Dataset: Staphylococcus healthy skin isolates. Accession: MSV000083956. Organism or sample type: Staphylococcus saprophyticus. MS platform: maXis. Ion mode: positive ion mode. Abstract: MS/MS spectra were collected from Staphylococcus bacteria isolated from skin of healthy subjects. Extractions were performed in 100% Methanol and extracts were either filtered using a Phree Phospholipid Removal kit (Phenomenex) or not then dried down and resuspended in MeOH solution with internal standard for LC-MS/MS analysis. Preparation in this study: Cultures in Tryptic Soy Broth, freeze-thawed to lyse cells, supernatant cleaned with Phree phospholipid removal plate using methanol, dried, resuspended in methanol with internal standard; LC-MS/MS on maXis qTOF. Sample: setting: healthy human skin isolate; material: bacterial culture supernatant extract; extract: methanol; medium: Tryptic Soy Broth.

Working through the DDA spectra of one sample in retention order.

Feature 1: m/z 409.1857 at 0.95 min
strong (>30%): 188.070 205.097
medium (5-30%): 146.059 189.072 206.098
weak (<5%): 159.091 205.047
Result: The ion is C22H25N4O4+. Likely class: Indoles and derivatives.
Fragment ions: m/z 146.059 C9H8NO+ | m/z 188.070 C11H10NO2+ | m/z 205.097 C11H13N2O2+

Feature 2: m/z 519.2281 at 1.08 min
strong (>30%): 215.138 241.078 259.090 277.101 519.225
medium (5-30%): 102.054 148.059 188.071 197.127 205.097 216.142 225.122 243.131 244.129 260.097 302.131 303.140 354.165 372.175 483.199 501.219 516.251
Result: Likely formula C21H34N4O11 ([M+H]+, ion C21H35N4O11+). Likely class: Polypeptides.
Fragment ions: m/z 102.054 C4H8NO2+ | m/z 188.071 C11H10NO2+ | m/z 197.127 C10H17N2O2+ | m/z 205.097 C11H13N2O2+ | m/z 215.138 C10H19N2O3+ | m/z 225.122 C11H17N2O3+ | m/z 244.129 C10H18N3O4+ | m/z 260.097 C7H18NO9+ | m/z 303.140 C9H23N2O9+ | m/z 354.165 C16H24N3O6+ | m/z 372.175 C16H26N3O7+ | m/z 501.219 C21H33N4O10+ | m/z 519.225 precursor

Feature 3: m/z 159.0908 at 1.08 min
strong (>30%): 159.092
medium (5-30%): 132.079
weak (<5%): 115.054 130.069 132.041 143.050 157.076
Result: The ion is C10H11N2+.
Fragment ions: m/z 115.054 C9H7+ | m/z 132.079 C9H10N+ | m/z 159.092 precursor
Ranked candidates: 2-amino-1,3-dihydroindene-2-carboxamide, NC(=O)C1(N)Cc2ccccc2C1 as [M+H-H2O]+, p=30% | 1,5-Naphthalenediamine, Nc1cccc2c(N)cccc12 as [M+H]+, p=10% | other, p=60%

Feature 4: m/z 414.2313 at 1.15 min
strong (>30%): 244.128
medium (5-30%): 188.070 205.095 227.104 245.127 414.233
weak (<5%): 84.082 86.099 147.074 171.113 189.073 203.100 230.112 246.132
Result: Likely formula C18H31N5O6 ([M+H]+, ion C18H32N5O6+). Likely class: Polypeptides.
Fragment ions: m/z 188.070 C11H10NO2+ | m/z 244.128 C10H18N3O4+ | m/z 414.233 precursor
Ranked candidates for C18H31N5O6 [M+H]+: CC(N)C(=O)NC(C(=O)N1CCCC1C(=O)NC(CCC(N)=O)C(=O)O)C(C)C (in silico), p=6% | CCC(C)C(NC(=O)CN)C(=O)N1CCCC1C(=O)NC(CCC(N)=O)C(=O)O (in silico), p=6% | CC(C)CC(NC(=O)CN)C(=O)N1CCCC1C(=O)NC(CCC(N)=O)C(=O)O (in silico), p=4% | other, p=84%

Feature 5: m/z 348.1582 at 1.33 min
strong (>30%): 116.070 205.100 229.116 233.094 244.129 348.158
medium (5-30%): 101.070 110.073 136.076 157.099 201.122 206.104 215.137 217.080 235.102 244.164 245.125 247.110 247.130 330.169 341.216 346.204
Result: Likely formula C14H25N3O5S ([M+H]+, ion C14H26N3O5S+). Likely class: Carboxylic acids and derivatives.
Fragment ions: m/z 101.070 C4H9N2O+ | m/z 116.070 C5H10NO2+ | m/z 136.076 C8H10NO+ | m/z 157.099 C7H13N2O2+ | m/z 201.122 C9H17N2O3+ | m/z 205.100 C8H17N2O2S+ | m/z 215.137 C10H19N2O3+ | m/z 229.116 C10H17N2O4+ | m/z 244.129 C10H18N3O4+ | m/z 244.164 C11H22N3O3+ | m/z 247.130 C10H19N2O5+ | m/z 348.158 precursor
Ranked candidates for C14H25N3O5S [M+H]+: Thr-Met-Pro, CSCCC(NC(=O)C(N)C(C)O)C(=O)N1CCCC1C(=O)O, p=43% | other, p=57%

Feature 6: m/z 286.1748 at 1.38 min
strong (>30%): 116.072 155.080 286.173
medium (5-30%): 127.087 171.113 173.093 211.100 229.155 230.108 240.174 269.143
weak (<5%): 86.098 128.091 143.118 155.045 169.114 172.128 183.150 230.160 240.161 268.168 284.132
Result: Likely formula C13H23N3O4 ([M+H]+, ion C13H24N3O4+). Likely class: Polypeptides.
Fragment ions: m/z 86.098 C5H12N+ | m/z 116.072 C5H10NO2+ | m/z 127.087 C6H11N2O+ | m/z 143.118 C7H15N2O+ | m/z 155.045 C6H7N2O3+ | m/z 155.080 C7H11N2O2+ | m/z 171.113 C8H15N2O2+ | m/z 173.093 C7H13N2O3+ | m/z 183.150 C10H19N2O+ | m/z 229.155 C11H21N2O3+ | m/z 286.173 precursor
Ranked candidates for C13H23N3O4 [M+H]+: Gly-Pro-Ile, CCC(C)C(NC(=O)C1CCCN1C(=O)CN)C(=O)O, p=20% | Gly-Pro-Leu, CC(C)CC(NC(=O)C1CCCN1C(=O)CN)C(=O)O, p=17% | other, p=63%

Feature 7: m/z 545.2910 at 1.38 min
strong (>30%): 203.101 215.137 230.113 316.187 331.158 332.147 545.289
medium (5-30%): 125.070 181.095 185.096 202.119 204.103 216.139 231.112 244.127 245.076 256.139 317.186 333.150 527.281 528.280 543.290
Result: Likely formula C23H40N6O9 ([M+H]+, ion C23H41N6O9+).
Fragment ions: m/z 125.070 C6H9N2O+ | m/z 185.096 C13H13O+ | m/z 202.119 C8H16N3O3+ | m/z 203.101 C8H15N2O4+ | m/z 230.113 C9H16N3O4+ | m/z 231.112 C13H15N2O2+ | m/z 317.186 C18H25N2O3+ | m/z 332.147 C13H22N3O7+ | m/z 527.281 C23H39N6O8+ | m/z 545.289 precursor
Ranked candidates for C23H40N6O9 [M+H]+: CC(C)C(NC(=O)C1CCCN1C(=O)C(NC(=O)C(CCC(N)=O)NC(=O)C(N)C(C)O)C(C)O)C(=O)O (in silico), p=11% | CCC(C)C(N)C(=O)NC(C(=O)NC(C(=O)NC(CC(N)=O)C(=O)N1CCCC1C(=O)O)C(C)O)C(C)O, p=9% | other, p=80%

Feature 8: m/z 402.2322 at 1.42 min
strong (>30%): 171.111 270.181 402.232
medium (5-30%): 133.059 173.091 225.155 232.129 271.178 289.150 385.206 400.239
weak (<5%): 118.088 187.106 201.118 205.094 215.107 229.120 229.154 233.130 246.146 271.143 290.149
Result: Likely formula C17H31N5O6 ([M+H]+, ion C17H32N5O6+). Likely class: Polypeptides.
Fragment ions: m/z 118.088 C5H12NO2+ | m/z 205.094 C6H13N4O4+ | m/z 215.107 C14H15O2+ | m/z 225.155 C7H21N4O4+ | m/z 229.154 C11H21N2O3+ | m/z 232.129 C9H18N3O4+ | m/z 270.181 C13H24N3O3+ | m/z 271.178 C12H23N4O3+ | m/z 289.150 C11H21N4O5+ | m/z 385.206 C17H29N4O6+ | m/z 402.232 precursor

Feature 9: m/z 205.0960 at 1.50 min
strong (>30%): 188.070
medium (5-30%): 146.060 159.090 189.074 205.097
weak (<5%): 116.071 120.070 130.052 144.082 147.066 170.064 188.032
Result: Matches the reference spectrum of Tryptophan. Formula C11H12N2O2, ion [M+H]+, structure c12ccccc1c(CC(N)C(=O)O)c[nH]2. The spectrum does not separate it from O=C(O)CNCc1c[nH]c2ccccc12. Class: Organoheterocyclic compounds > Indoles and derivatives.
Fragment ions: m/z 144.082 C10H10N+ | m/z 146.060 C9H8NO+ | m/z 159.090 C10H11N2+ | m/z 188.070 C11H10NO2+ | m/z 205.097 precursor

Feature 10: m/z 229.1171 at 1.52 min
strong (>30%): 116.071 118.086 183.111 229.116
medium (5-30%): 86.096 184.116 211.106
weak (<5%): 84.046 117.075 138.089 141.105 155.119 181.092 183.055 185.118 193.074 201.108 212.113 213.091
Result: Level 3: C10H16N2O4 | [M+H]+ | Pyroglutamylvaline or isomer | CC(C)C(NC(=O)C1CCC(=O)N1)C(=O)O. Class: Organic acids and derivatives / Carboxylic acids and derivatives.
Fragment ions: m/z 86.096 C5H12N+ | m/z 116.071 C5H10NO2+ | m/z 118.086 C5H12NO2+ | m/z 138.089 C8H12NO+ | m/z 155.119 C8H15N2O+ | m/z 183.111 C9H15N2O2+ | m/z 211.106 C10H15N2O3+ | m/z 229.116 precursor

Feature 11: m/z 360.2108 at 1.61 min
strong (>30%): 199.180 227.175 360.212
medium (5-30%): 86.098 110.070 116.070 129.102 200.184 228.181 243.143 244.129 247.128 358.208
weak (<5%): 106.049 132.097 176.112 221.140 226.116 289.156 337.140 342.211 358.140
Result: Likely formula C16H29N3O6 ([M+H]+, ion C16H30N3O6+).
Fragment ions: m/z 86.098 C5H12N+ | m/z 106.049 C3H8NO3+ | m/z 110.070 C5H8N3+ | m/z 116.070 C5H10NO2+ | m/z 129.102 C6H13N2O+ | m/z 199.180 C11H23N2O+ | m/z 227.175 C12H23N2O2+ | m/z 244.129 C10H18N3O4+ | m/z 247.128 C10H19N2O5+ | m/z 289.156 C16H21N2O3+ | m/z 360.212 precursor
Ranked candidates for C16H29N3O6 [M+H]+: Leu-Leu-Asp, CC(C)CC(N)C(=O)NC(CC(C)C)C(=O)NC(CC(=O)O)C(=O)O, p=11% | Ile-Ile-Asp, CCC(C)C(N)C(=O)NC(C(=O)NC(CC(=O)O)C(=O)O)C(C)CC, p=10% | Leu-Ile-Asp, CCC(C)C(NC(=O)C(N)CC(C)C)C(=O)NC(CC(=O)O)C(=O)O, p=10% | Ile-Leu-Asp, CCC(C)C(N)C(=O)NC(CC(C)C)C(=O)NC(CC(=O)O)C(=O)O, p=10% | other, p=59%

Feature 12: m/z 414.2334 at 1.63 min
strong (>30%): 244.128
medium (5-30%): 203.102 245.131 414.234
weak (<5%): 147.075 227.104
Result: Likely formula C18H31N5O6 ([M+H]+, ion C18H32N5O6+). Likely class: Polypeptides.
Fragment ions: m/z 203.102 C8H15N2O4+ | m/z 244.128 C10H18N3O4+ | m/z 414.234 precursor
Ranked candidates for C18H31N5O6 [M+H]+: CC(N)C(=O)NC(C(=O)N1CCCC1C(=O)NC(CCC(N)=O)C(=O)O)C(C)C (in silico), p=6% | CCC(C)C(NC(=O)CN)C(=O)N1CCCC1C(=O)NC(CCC(N)=O)C(=O)O (in silico), p=6% | CC(C)CC(NC(=O)CN)C(=O)N1CCCC1C(=O)NC(CCC(N)=O)C(=O)O (in silico), p=4% | other, p=84%
